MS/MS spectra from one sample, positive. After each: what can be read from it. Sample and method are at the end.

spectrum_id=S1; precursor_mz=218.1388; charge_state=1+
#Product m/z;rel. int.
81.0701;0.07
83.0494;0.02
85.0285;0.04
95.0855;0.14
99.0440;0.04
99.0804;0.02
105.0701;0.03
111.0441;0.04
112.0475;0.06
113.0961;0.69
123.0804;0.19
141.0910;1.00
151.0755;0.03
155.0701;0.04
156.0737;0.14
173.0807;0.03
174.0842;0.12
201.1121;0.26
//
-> Ion formula C10H20NO4+; adduct and structure open. Confidence 1.00. RT 6.2 min.
Peaks: 201.1121 C10H17O4+ (loss of NH3); 141.0910 C8H13O2+ (loss of C2H7NO2); 123.0804 C8H11O+ (loss of C2H9NO3); 113.0961 C7H13O+ (loss of C3H7NO3); 95.0855 C7H11+ (loss of C3H9NO4); 85.0285 C4H5O2+ (loss of C6H15NO2); 81.0701 C6H9+ (loss of C4H11NO4)

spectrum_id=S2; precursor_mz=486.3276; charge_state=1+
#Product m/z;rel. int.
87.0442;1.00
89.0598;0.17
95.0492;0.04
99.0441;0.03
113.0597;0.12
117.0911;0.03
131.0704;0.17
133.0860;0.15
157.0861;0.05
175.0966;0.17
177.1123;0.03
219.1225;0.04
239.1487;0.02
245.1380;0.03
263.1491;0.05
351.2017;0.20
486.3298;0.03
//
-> Ion C22H48NO10+, likely [M+NH4]+ of C22H44O10; structure open. Confidence 0.97. RT 6.2 min.
Peaks: 486.3298 C22H48NO10+ (precursor); 263.1491 C12H23O6+; 175.0966 C8H15O4+; 157.0861 C8H13O3+; 133.0860 C6H13O3+; 131.0704 C6H11O3+; 113.0597 C6H9O2+; 95.0492 C6H7O+; 89.0598 C4H9O2+; 87.0442 C4H7O2+

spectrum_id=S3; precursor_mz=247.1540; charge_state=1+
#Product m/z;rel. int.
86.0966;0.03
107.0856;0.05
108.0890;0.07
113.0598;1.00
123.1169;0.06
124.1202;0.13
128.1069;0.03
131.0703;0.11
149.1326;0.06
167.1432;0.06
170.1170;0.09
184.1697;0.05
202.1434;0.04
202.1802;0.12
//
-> Ion formula C12H23O5+; adduct and structure open. Confidence 0.99. RT 6.1 min.
Peaks: 167.1432 C11H19O+ (loss of CH4O4); 149.1326 C11H17+ (loss of CH6O5); 131.0703 C6H11O3+ (loss of C6H12O2); 123.1169 C9H15+ (loss of C3H8O5); 113.0598 C6H9O2+ (loss of C6H14O3); 107.0856 C8H11+ (loss of C4H12O5)

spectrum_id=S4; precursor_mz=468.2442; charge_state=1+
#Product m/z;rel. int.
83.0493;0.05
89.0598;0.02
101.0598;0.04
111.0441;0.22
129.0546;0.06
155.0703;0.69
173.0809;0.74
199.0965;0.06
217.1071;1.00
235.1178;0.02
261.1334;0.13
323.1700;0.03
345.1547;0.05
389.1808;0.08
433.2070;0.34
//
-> Ion C20H38NO11+, likely [M+NH4]+ of C20H34O11; structure open. Class: Carboxylic acids and derivatives. Confidence 0.97. RT 6.1 min.
Peaks: 433.2070 C20H33O10+ (loss of H2O + NH3); 389.1808 C18H29O9+ (loss of C2H9NO2); 261.1334 C12H21O6+; 217.1071 C10H17O5+; 199.0965 C10H15O4+; 173.0809 C8H13O4+; 155.0703 C8H11O3+; 129.0546 C6H9O3+; 111.0441 C6H7O2+; 101.0598 C5H9O2+; 83.0493 C5H7O+
Chance of each structure for C20H34O11 [M+NH4]+: O=C(O)CCCCC(=O)OCCOCCOCCOCCOC(=O)CCCCC(=O)O: 7%; O=C(CCCCC(=O)OCCOCCOC(=O)CCCCC(=O)OCCO)OCCO (in silico): 5%; other: 88%

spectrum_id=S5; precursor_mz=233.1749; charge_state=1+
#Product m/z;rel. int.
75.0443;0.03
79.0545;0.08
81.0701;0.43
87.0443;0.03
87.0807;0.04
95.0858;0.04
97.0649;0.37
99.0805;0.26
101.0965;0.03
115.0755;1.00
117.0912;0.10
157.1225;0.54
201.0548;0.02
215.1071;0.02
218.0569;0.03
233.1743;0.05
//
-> Ion formula C12H25O4+; adduct and structure open. Confidence 0.99. RT 6.4 min.
Peaks: 233.1743 C12H25O4+ (precursor); 157.1225 C9H17O2+ (loss of C3H8O2); 117.0912 C6H13O2+ (loss of C6H12O2); 115.0755 C6H11O2+ (loss of C6H14O2); 99.0805 C6H11O+ (loss of C6H14O3); 97.0649 C6H9O+ (loss of C6H16O3); 95.0858 C7H11+ (loss of C5H14O4); 81.0701 C6H9+ (loss of C6H16O4); 79.0545 C6H7+ (loss of C6H18O4)

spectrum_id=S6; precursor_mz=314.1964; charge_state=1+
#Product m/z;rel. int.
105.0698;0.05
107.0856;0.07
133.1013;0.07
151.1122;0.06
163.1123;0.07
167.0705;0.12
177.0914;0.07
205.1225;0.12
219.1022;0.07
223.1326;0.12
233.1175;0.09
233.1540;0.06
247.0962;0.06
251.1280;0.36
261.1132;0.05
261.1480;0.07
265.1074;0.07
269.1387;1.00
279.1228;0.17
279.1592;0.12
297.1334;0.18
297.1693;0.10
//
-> Ion C16H28NO5+, likely [M+NH4]+ of C16H24O5; structure open. Confidence 0.97. RT 6.4 min.
Peaks: 297.1693 C16H25O5+ (loss of NH3); 279.1592 C16H23O4+ (loss of H2O + NH3); 269.1387 C14H21O5+ (loss of C2H7N); 261.1480 C16H21O3+ (loss of 2 H2O + NH3); 251.1280 C14H19O4+ (loss of C2H9NO); 233.1540 C15H21O2+ (loss of CH7NO3); 233.1175 C14H17O3+ (loss of C2H11NO2); 223.1326 C13H19O3+ (loss of C3H9NO2); 219.1022 C13H15O3+ (loss of C3H13NO2); 205.1225 C13H17O2+ (loss of C3H11NO3); 167.0705 C9H11O3+ (loss of C7H17NO2); 163.1123 C11H15O+ (loss of C5H13NO4); 151.1122 C10H15O+ (loss of C6H13NO4); 133.1013 C10H13+ (loss of C6H15NO5); 107.0856 C8H11+; 105.0698 C8H9+

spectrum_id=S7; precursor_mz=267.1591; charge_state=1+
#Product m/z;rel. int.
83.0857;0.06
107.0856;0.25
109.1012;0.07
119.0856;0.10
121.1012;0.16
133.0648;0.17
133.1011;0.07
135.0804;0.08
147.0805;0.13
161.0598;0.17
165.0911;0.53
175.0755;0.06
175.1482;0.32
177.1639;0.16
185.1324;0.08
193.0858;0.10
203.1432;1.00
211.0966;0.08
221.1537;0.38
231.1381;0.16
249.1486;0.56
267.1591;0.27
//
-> Ion formula C15H23O4+; adduct and structure open. Class: Prenol lipids. Confidence 1.00. RT 6.1 min.
Peaks: 267.1591 C15H23O4+ (precursor); 249.1486 C15H21O3+ (loss of H2O); 231.1381 C15H19O2+ (loss of 2 H2O); 221.1537 C14H21O2+ (loss of CH2O2); 211.0966 C11H15O4+ (loss of C4H8); 203.1432 C14H19O+ (loss of CH2O2 + H2O); 193.0858 C11H13O3+ (loss of C4H10O); 185.1324 C14H17+ (loss of CH6O4); 177.1639 C13H21+ (loss of C2H2O4); 175.1482 C13H19+ (loss of C2H4O4); 165.0911 C10H13O2+ (loss of C5H10O2); 147.0805 C10H11O+ (loss of C5H12O3); 135.0804 C9H11O+ (loss of C6H12O3); 133.1011 C10H13+ (loss of C5H10O4); 133.0648 C9H9O+ (loss of C6H14O3); 121.1012 C9H13+ (loss of C6H10O4); 119.0856 C9H11+ (loss of C6H12O4); 109.1012 C8H13+ (loss of C7H10O4); 107.0856 C8H11+ (loss of C7H12O4); 83.0857 C6H11+ (loss of C9H12O4)

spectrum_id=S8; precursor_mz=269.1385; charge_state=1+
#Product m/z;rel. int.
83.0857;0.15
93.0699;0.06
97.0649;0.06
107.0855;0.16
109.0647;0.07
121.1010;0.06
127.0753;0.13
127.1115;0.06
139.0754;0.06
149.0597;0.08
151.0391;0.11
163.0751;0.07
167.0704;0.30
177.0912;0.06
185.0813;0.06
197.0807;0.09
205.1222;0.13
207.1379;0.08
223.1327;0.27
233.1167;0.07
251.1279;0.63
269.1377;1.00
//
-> Ion formula C14H21O5+; adduct and structure open. Confidence 1.00. RT 6.4 min.
Peaks: 269.1377 C14H21O5+ (precursor); 251.1279 C14H19O4+ (loss of H2O); 233.1167 C14H17O3+ (loss of 2 H2O); 223.1327 C13H19O3+ (loss of CH2O2); 207.1379 C13H19O2+ (loss of CH2O3); 205.1222 C13H17O2+ (loss of CH2O2 + H2O); 197.0807 C10H13O4+ (loss of C4H8O); 185.0813 C9H13O4+ (loss of C5H8O); 177.0912 C11H13O2+ (loss of C3H8O3); 167.0704 C9H11O3+ (loss of C5H10O2); 163.0751 C10H11O2+ (loss of C4H10O3); 151.0391 C8H7O3+ (loss of C6H14O2); 149.0597 C9H9O2+ (loss of C5H12O3); 139.0754 C8H11O2+ (loss of C6H10O3); 127.1115 C8H15O+ (loss of C6H6O4); 127.0753 C7H11O2+ (loss of C7H10O3); 121.1010 C9H13+ (loss of C5H8O5); 109.0647 C7H9O+ (loss of C7H12O4); 107.0855 C8H11+ (loss of C6H10O5); 97.0649 C6H9O+ (loss of C8H12O4); 93.0699 C7H9+ (loss of C7H12O5); 83.0857 C6H11+ (loss of C8H10O5)

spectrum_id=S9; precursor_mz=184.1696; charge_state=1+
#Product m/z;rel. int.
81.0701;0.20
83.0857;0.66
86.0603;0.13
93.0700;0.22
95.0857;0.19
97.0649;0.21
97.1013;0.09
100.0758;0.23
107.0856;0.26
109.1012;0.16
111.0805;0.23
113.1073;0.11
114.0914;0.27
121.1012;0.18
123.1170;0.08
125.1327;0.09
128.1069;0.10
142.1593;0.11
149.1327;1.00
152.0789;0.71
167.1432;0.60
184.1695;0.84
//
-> Ion formula C11H22NO+; adduct and structure open. Confidence 1.00. RT 6.0 min.
Peaks: 184.1695 C11H22NO+ (precursor); 167.1432 C11H19O+ (loss of NH3); 149.1327 C11H17+ (loss of H2O + NH3); 142.1593 C9H20N+ (loss of C2H2O); 128.1069 C7H14NO+ (loss of C4H8); 125.1327 C9H17+ (loss of C2H5NO); 123.1170 C9H15+ (loss of C2H7NO); 121.1012 C9H13+ (loss of C2H9NO); 114.0914 C6H12NO+ (loss of C5H10); 111.0805 C7H11O+ (loss of C4H11N); 109.1012 C8H13+ (loss of C3H9NO); 107.0856 C8H11+ (loss of C3H11NO); 100.0758 C5H10NO+ (loss of C6H12); 97.1013 C7H13+ (loss of C4H9NO); 97.0649 C6H9O+ (loss of C5H13N); 95.0857 C7H11+ (loss of C4H11NO); 93.0700 C7H9+ (loss of C4H13NO); 86.0603 C4H8NO+ (loss of C7H14); 83.0857 C6H11+ (loss of C5H11NO); 81.0701 C6H9+ (loss of C5H13NO)
Chance of each structure for C11H23NO2 [M+H-H2O]+: 3-hydroxyundecanamide, CCCCCCCCC(O)CC(N)=O: 7%; other: 93%

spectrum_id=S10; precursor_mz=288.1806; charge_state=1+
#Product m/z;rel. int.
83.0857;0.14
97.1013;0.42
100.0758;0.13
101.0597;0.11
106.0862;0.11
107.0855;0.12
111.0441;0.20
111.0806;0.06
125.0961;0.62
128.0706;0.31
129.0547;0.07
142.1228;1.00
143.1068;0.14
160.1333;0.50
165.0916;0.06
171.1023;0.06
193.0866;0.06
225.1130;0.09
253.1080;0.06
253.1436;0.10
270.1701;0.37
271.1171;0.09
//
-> Ion C14H26NO5+, likely [M+H]+ of C14H25NO5; structure open. Class: Fatty Acyls. Confidence 0.97. RT 6.1 min.
Peaks: 270.1701 C14H24NO4+ (loss of H2O); 253.1436 C14H21O4+ (loss of H2O + NH3); 225.1130 C12H17O4+ (loss of C2H9NO); 193.0866 C11H13O3+ (loss of C3H13NO2); 171.1023 C9H15O3+ (loss of C5H11NO2); 160.1333 C8H18NO2+ (loss of C6H8O3); 143.1068 C8H15O2+ (loss of C6H11NO3); 142.1228 C8H16NO+ (loss of C6H10O4); 129.0547 C6H9O3+ (loss of C8H17NO2); 128.0706 C6H10NO2+ (loss of C8H16O3); 125.0961 C8H13O+ (loss of C6H13NO4); 111.0806 C7H11O+ (loss of C7H15NO4); 111.0441 C6H7O2+ (loss of C8H19NO3); 107.0855 C8H11+ (loss of C6H15NO5); 106.0862 C4H12NO2+ (loss of C10H14O3); 101.0597 C5H9O2+ (loss of C9H17NO3); 100.0758 C5H10NO+ (loss of C9H16O4); 97.1013 C7H13+ (loss of C7H13NO5); 83.0857 C6H11+

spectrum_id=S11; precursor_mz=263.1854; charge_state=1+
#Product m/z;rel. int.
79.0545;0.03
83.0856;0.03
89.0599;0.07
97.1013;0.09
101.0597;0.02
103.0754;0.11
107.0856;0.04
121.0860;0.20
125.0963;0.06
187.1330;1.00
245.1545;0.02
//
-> Ion C13H27O5+, likely [M+H]+ of C13H26O5; structure open. Class: Fatty Acyls. Confidence 0.99. RT 6.4 min.
Peaks: 187.1330 C10H19O3+ (loss of C3H8O2); 125.0963 C8H13O+ (loss of C5H14O4); 121.0860 C5H13O3+ (loss of C8H14O2); 107.0856 C8H11+ (loss of C5H16O5); 103.0754 C5H11O2+ (loss of C8H16O3); 97.1013 C7H13+ (loss of C6H14O5); 89.0599 C4H9O2+ (loss of C9H18O3)
Chance of each structure for C13H26O5 [M+H]+: COCCOCCOC(=O)CCCCCCCO (in silico): 17%; other: 83%

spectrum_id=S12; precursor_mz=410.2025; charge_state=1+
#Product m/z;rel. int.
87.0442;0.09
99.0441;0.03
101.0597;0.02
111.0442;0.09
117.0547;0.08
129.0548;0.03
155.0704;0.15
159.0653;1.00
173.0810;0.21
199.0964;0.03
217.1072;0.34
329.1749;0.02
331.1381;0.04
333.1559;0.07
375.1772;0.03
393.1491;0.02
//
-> Ion C17H32NO10+, likely [M+NH4]+ of C17H28O10; structure open. Confidence 0.98. RT 6.3 min.
Peaks: 333.1559 C15H25O8+ (loss of C2H7NO2); 217.1072 C10H17O5+ (loss of C7H15NO5); 173.0810 C8H13O4+; 159.0653 C7H11O4+; 155.0704 C8H11O3+; 117.0547 C5H9O3+; 111.0442 C6H7O2+; 87.0442 C4H7O2+

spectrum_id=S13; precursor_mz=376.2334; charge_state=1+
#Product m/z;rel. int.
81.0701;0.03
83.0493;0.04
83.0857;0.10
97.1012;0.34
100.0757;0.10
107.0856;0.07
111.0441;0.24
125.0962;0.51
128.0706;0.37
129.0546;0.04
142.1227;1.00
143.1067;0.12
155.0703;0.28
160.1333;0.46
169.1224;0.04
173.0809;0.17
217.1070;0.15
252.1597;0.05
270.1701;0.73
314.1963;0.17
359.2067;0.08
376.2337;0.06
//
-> Ion formula C18H34NO7+; adduct and structure open. Class: Fatty Acyls. Confidence 0.99. RT 6.3 min.
Peaks: 376.2337 C18H34NO7+ (precursor); 359.2067 C18H31O7+ (loss of NH3); 314.1963 C16H28NO5+ (loss of C2H6O2); 270.1701 C14H24NO4+ (loss of C4H10O3); 217.1070 C10H17O5+ (loss of C8H17NO2); 173.0809 C8H13O4+; 169.1224 C10H17O2+; 160.1333 C8H18NO2+; 155.0703 C8H11O3+; 143.1067 C8H15O2+; 142.1227 C8H16NO+; 128.0706 C6H10NO2+; 125.0962 C8H13O+; 111.0441 C6H7O2+; 107.0856 C8H11+; 100.0757 C5H10NO+; 97.1012 C7H13+; 83.0857 C6H11+

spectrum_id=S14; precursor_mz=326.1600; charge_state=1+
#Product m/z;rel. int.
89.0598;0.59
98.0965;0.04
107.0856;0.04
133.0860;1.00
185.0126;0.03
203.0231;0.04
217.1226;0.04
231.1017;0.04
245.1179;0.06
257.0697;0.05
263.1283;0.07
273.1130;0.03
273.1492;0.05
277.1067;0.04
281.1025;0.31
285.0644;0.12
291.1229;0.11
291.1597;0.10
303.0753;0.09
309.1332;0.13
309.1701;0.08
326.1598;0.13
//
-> Ion formula C16H24NO6+; adduct and structure open. Confidence 0.99. RT 6.2 min.
Peaks: 326.1598 C16H24NO6+ (precursor); 309.1332 C16H21O6+ (loss of NH3); 291.1229 C16H19O5+ (loss of H2O + NH3); 281.1025 C14H17O6+ (loss of C2H7N); 263.1283 C15H19O4+ (loss of CH5NO2); 245.1179 C15H17O3+ (loss of CH7NO3); 133.0860 C6H13O3+ (loss of C10H11NO3); 89.0598 C4H9O2+

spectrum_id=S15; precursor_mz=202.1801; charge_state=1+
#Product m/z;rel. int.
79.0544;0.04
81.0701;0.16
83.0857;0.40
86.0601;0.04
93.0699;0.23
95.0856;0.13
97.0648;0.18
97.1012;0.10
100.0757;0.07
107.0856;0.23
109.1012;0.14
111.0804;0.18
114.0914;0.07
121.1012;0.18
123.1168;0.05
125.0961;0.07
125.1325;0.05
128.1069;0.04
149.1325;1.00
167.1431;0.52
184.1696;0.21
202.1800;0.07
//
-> Ion formula C11H24NO2+; adduct and structure open. Confidence 1.00. RT 6.0 min.
Peaks: 202.1800 C11H24NO2+ (precursor); 184.1696 C11H22NO+ (loss of H2O); 167.1431 C11H19O+ (loss of H2O + NH3); 149.1325 C11H17+ (loss of 2 H2O + NH3); 125.1325 C9H17+ (loss of C2H7NO2); 125.0961 C8H13O+ (loss of C3H11NO); 123.1168 C9H15+ (loss of C2H9NO2); 121.1012 C9H13+ (loss of C2H11NO2); 114.0914 C6H12NO+ (loss of C5H12O); 111.0804 C7H11O+ (loss of C4H13NO); 109.1012 C8H13+ (loss of C3H11NO2); 107.0856 C8H11+ (loss of C3H13NO2); 100.0757 C5H10NO+ (loss of C6H14O); 97.1012 C7H13+ (loss of C4H11NO2); 97.0648 C6H9O+ (loss of C5H15NO); 95.0856 C7H11+ (loss of C4H13NO2); 93.0699 C7H9+ (loss of C4H15NO2); 83.0857 C6H11+ (loss of C5H13NO2); 81.0701 C6H9+ (loss of C5H15NO2); 79.0544 C6H7+ (loss of C5H17NO2)

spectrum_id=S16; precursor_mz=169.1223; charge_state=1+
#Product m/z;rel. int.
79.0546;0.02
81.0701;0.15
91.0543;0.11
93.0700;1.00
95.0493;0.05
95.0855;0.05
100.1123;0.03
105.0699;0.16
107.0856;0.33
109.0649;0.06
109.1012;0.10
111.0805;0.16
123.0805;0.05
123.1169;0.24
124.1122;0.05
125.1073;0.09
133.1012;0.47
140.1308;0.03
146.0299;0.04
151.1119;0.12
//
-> Ion C10H17O2+, likely [M+H]+ of C10H16O2; structure open. Confidence 0.85. RT 6.1 min.
Peaks: 151.1119 C10H15O+ (loss of H2O); 133.1012 C10H13+ (loss of 2 H2O); 123.1169 C9H15+ (loss of CH2O2); 123.0805 C8H11O+ (loss of C2H6O); 111.0805 C7H11O+ (loss of C3H6O); 109.1012 C8H13+ (loss of C2H4O2); 109.0649 C7H9O+ (loss of C3H8O); 107.0856 C8H11+ (loss of C2H6O2); 105.0699 C8H9+ (loss of C2H8O2); 95.0855 C7H11+ (loss of C3H6O2); 95.0493 C6H7O+ (loss of C4H10O); 93.0700 C7H9+ (loss of C3H8O2); 91.0543 C7H7+ (loss of C3H10O2); 81.0701 C6H9+ (loss of C4H8O2)

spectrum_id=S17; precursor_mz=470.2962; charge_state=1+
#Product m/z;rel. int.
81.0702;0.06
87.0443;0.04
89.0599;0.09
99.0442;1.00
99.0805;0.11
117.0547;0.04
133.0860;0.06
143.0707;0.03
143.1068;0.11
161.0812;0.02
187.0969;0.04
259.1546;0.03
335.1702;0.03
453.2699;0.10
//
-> Ion C21H44NO10+, likely [M+NH4]+ of C21H40O10; structure open. Confidence 0.98. RT 6.3 min.
Peaks: 453.2699 C21H41O10+ (loss of NH3); 143.1068 C8H15O2+; 133.0860 C6H13O3+; 99.0805 C6H11O+; 99.0442 C5H7O2+; 89.0599 C4H9O2+; 87.0443 C4H7O2+; 81.0702 C6H9+

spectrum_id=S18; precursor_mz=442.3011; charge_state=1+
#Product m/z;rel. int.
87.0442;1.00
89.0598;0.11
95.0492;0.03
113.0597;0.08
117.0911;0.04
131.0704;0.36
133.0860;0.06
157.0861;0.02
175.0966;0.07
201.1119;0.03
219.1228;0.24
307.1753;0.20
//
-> Ion C20H44NO9+, likely [M+NH4]+ of C20H40O9; structure open. Confidence 0.96. RT 6.0 min.
Peaks: 219.1228 C10H19O5+; 175.0966 C8H15O4+; 133.0860 C6H13O3+; 131.0704 C6H11O3+; 117.0911 C6H13O2+; 113.0597 C6H9O2+; 89.0598 C4H9O2+; 87.0442 C4H7O2+

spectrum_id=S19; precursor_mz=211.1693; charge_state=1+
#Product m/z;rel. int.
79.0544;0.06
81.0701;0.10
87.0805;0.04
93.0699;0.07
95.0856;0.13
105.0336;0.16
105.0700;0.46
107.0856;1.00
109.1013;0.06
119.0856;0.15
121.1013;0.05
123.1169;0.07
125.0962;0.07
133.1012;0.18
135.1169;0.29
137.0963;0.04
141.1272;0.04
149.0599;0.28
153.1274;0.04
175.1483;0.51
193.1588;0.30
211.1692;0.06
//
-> Ion C13H23O2+, likely [M+H]+ of C13H22O2; structure open. Confidence 0.91. RT 6.4 min.
Peaks: 211.1692 C13H23O2+ (precursor); 193.1588 C13H21O+ (loss of H2O); 175.1483 C13H19+ (loss of 2 H2O); 135.1169 C10H15+ (loss of C3H8O2); 133.1012 C10H13+ (loss of C3H10O2); 125.0962 C8H13O+ (loss of C5H10O); 123.1169 C9H15+ (loss of C4H8O2); 121.1013 C9H13+ (loss of C4H10O2); 109.1013 C8H13+ (loss of C5H10O2); 107.0856 C8H11+ (loss of C5H12O2); 105.0700 C8H9+ (loss of C5H14O2); 95.0856 C7H11+ (loss of C6H12O2); 93.0699 C7H9+ (loss of C6H14O2); 87.0805 C5H11O+ (loss of C8H12O); 81.0701 C6H9+ (loss of C7H14O2); 79.0544 C6H7+ (loss of C7H16O2)

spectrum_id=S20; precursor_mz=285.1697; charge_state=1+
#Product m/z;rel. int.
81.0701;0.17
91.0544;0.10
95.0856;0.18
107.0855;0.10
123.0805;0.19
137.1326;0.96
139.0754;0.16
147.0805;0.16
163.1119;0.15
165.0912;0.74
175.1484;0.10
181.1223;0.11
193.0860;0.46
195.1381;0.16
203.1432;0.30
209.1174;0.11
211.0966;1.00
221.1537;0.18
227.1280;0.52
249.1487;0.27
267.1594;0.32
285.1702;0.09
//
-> Ion formula C15H25O5+; adduct and structure open. Confidence 1.00. RT 6.2 min.
Peaks: 285.1702 C15H25O5+ (precursor); 267.1594 C15H23O4+ (loss of H2O); 249.1487 C15H21O3+ (loss of 2 H2O); 227.1280 C12H19O4+ (loss of C3H6O); 221.1537 C14H21O2+ (loss of CH2O2 + H2O); 211.0966 C11H15O4+ (loss of C4H10O); 209.1174 C12H17O3+ (loss of C3H8O2); 203.1432 C14H19O+ (loss of CH6O4); 195.1381 C12H19O2+ (loss of C3H6O3); 181.1223 C11H17O2+ (loss of C4H8O3); 175.1484 C13H19+ (loss of C2H6O5); 165.0912 C10H13O2+ (loss of C5H12O3); 163.1119 C11H15O+ (loss of C4H10O4); 147.0805 C10H11O+ (loss of C5H14O4); 139.0754 C8H11O2+ (loss of C7H14O3); 137.1326 C10H17+ (loss of C5H8O5); 123.0805 C8H11O+ (loss of C7H14O4); 107.0855 C8H11+ (loss of C7H14O5); 95.0856 C7H11+ (loss of C8H14O5); 91.0544 C7H7+ (loss of C8H18O5); 81.0701 C6H9+

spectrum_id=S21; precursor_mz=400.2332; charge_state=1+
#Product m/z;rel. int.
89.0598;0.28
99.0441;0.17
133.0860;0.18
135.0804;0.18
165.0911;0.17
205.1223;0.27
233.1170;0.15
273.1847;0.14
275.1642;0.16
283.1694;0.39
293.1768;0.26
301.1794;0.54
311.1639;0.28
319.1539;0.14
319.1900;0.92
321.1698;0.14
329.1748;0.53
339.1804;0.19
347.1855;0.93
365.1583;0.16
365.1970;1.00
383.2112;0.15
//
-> Ion C20H34NO7+, likely [M+NH4]+ of C20H30O7; structure open. Confidence 0.97. RT 6.1 min.
Peaks: 365.1970 C20H29O6+ (loss of H2O + NH3); 347.1855 C20H27O5+ (loss of 2 H2O + NH3); 339.1804 C18H27O6+ (loss of C2H7NO); 329.1748 C20H25O4+ (loss of H9NO3); 321.1698 C18H25O5+ (loss of C2H9NO2); 319.1900 C19H27O4+ (loss of CH7NO3); 319.1539 C18H23O5+ (loss of C2H11NO2); 311.1639 C20H23O3+ (loss of H11NO4); 301.1794 C19H25O3+ (loss of CH9NO4); 283.1694 C19H23O2+ (loss of CH11NO5); 275.1642 C17H23O3+ (loss of C3H11NO4); 273.1847 C18H25O2+ (loss of C2H9NO5); 205.1223 C13H17O2+ (loss of C7H17NO5); 165.0911 C10H13O2+; 135.0804 C9H11O+; 133.0860 C6H13O3+; 99.0441 C5H7O2+; 89.0598 C4H9O2+

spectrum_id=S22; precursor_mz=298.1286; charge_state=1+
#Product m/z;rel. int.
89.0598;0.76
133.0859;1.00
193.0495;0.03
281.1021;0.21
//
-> Ion C14H20NO6+, likely [M+NH4]+ of C14H16O6; structure open. Confidence 0.74. RT 6.2 min.
Peaks: 281.1021 C14H17O6+ (loss of NH3); 133.0859 C6H13O3+ (loss of C8H7NO3); 89.0598 C4H9O2+
Chance of each structure for C14H16O6 [M+NH4]+: O=C1OCCOCCOCCOC(=O)c2ccccc21 (in silico): 13%; O=C1OCCOCCOCCOC(=O)c2cccc1c2: 8%; O=C1OCCOCCOCCOC(=O)c2ccc1cc2: 4%; other: 75%

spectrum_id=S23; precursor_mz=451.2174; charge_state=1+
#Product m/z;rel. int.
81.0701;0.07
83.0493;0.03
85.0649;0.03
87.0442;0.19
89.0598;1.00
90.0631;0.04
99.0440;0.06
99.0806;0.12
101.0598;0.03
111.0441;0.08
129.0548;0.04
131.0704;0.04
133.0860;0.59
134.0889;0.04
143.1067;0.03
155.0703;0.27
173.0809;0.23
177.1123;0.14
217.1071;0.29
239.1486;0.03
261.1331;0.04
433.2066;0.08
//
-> Ion C20H35O11+, likely [M+H]+ of C20H34O11; structure open. Class: Carboxylic acids and derivatives. Confidence 0.88. RT 6.1 min.
Peaks: 433.2066 C20H33O10+ (loss of H2O); 217.1071 C10H17O5+; 177.1123 C8H17O4+; 173.0809 C8H13O4+; 155.0703 C8H11O3+; 133.0860 C6H13O3+; 129.0548 C6H9O3+; 111.0441 C6H7O2+; 99.0806 C6H11O+; 99.0440 C5H7O2+; 89.0598 C4H9O2+; 87.0442 C4H7O2+; 81.0701 C6H9+

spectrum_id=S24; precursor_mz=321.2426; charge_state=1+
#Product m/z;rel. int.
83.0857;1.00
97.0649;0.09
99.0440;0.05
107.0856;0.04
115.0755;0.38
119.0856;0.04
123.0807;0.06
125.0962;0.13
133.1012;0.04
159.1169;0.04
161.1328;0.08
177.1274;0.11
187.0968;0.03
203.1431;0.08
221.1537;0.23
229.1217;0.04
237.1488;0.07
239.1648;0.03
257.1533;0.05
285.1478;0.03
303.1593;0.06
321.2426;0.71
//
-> Ion formula C20H33O3+; adduct and structure open. Confidence 0.98. RT 6.3 min.
Peaks: 321.2426 C20H33O3+ (precursor); 237.1488 C14H21O3+ (loss of C6H12); 221.1537 C14H21O2+ (loss of C6H12O); 203.1431 C14H19O+ (loss of C6H14O2); 177.1274 C12H17O+ (loss of C8H16O2); 161.1328 C12H17+ (loss of C8H16O3); 133.1012 C10H13+ (loss of C10H20O3); 125.0962 C8H13O+ (loss of C12H20O2); 123.0807 C8H11O+ (loss of C12H22O2); 115.0755 C6H11O2+; 99.0440 C5H7O2+; 97.0649 C6H9O+; 83.0857 C6H11+

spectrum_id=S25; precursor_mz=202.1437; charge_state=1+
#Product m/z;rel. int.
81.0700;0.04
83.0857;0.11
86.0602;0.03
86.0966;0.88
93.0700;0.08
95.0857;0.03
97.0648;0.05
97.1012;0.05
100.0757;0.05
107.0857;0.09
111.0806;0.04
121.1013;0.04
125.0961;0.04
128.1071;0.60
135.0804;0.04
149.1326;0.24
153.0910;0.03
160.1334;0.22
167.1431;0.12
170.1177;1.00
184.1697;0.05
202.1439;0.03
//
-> Ion C10H20NO3+, likely [M+H]+ of C10H19NO3; structure open. Class: Carboxylic acids and derivatives. Confidence 0.95. RT 6.2 min.
Peaks: 202.1439 C10H20NO3+ (precursor); 170.1177 C9H16NO2+ (loss of CH4O); 160.1334 C8H18NO2+ (loss of C2H2O); 128.1071 C7H14NO+ (loss of C3H6O2); 125.0961 C8H13O+ (loss of C2H7NO2); 121.1013 C9H13+ (loss of CH7NO3); 111.0806 C7H11O+ (loss of C3H9NO2); 107.0857 C8H11+ (loss of C2H9NO3); 100.0757 C5H10NO+ (loss of C5H10O2); 97.1012 C7H13+ (loss of C3H7NO3); 97.0648 C6H9O+ (loss of C4H11NO2); 93.0700 C7H9+ (loss of C3H11NO3); 86.0966 C5H12N+ (loss of C5H8O3); 83.0857 C6H11+ (loss of C4H9NO3); 81.0700 C6H9+ (loss of C4H11NO3)

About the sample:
Source given for the study: environmental samples
Mass spectrometer: Q Exactive
This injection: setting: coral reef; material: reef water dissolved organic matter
Title: Moorea2021 Diel PearlJam Recharge
Tags: Coral reefs, DOM
